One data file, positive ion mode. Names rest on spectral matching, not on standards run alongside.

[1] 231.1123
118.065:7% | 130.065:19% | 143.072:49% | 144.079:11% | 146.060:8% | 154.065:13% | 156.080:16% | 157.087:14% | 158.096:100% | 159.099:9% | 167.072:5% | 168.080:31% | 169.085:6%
Assigned ions: 168.080 C12H10N+, 158.096 C11H12N+. Neutral formula C13H14N2O2 ([M+H]+); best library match Tetrahydroharman-3-carboxylic acid, SMILES CC1NC(C(=O)O)Cc2c1[nH]c1ccccc21. tR 1.9 min.

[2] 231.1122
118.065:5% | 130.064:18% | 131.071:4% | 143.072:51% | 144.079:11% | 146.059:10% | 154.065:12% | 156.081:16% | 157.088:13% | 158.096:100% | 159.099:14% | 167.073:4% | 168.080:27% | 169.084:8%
Assigned ions: 168.080 C12H10N+, 158.096 C11H12N+, 156.081 C11H10N+, 130.064 C9H8N+. C13H14N2O2, seen as [M+H]+. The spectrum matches Tetrahydroharman-3-carboxylic acid, CC1NC(C(=O)O)Cc2c1[nH]c1ccccc21 (MSI level 2). No standard was run, so an isomer is possible. Compound class: Alkaloids and derivatives > Harmala alkaloids. tR 2.6 min.

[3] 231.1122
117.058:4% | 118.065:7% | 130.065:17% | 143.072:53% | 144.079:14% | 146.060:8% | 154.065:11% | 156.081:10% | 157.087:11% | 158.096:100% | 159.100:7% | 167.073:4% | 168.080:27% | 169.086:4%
Peaks explained: 168.080 C12H10N+, 158.096 C11H12N+, 154.065 C11H8N+, 146.060 C9H8NO+, 130.065 C9H8N+, 118.065 C8H8N+. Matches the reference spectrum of Tetrahydroharman-3-carboxylic acid. Formula C13H14N2O2, ion [M+H]+, structure CC1NC(C(=O)O)Cc2c1[nH]c1ccccc21. tR 2.7 min.

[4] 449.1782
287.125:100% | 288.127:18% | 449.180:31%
Likely formula C21H30O9 ([M+Na]+, ion C21H30NaO9+). (p = 0.93). tR 3.8 min.

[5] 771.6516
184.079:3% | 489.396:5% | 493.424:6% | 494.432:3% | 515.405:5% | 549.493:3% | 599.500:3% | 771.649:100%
No annotation. tR 10.7 min.

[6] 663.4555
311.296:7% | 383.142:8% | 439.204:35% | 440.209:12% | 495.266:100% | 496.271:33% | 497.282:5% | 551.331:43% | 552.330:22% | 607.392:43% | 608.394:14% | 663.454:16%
Neutral losses: C4H8 (butene) to 607.392. Neutral formula C42H63O4P ([M+H]+); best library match Tris(2,4-di-tert-butylphenyl)phosphate, SMILES CC(C)(C)c1ccc(OP(=O)(Oc2ccc(C(C)(C)C)cc2C(C)(C)C)Oc2ccc(C(C)(C)C)cc2C(C)(C)C)c(C(C)(C)C)c1. tR 11.8 min.

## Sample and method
Source given for the study: food metagenome
Mass spectrometer: maXis
Material: beverage
Extract: ethanol-water (9:1)
Method: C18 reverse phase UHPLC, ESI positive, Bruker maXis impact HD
Food category: beverage_alcoholic
Setting: liquid
Study: GFOP - Food - Beverage - Data set 1
Accession: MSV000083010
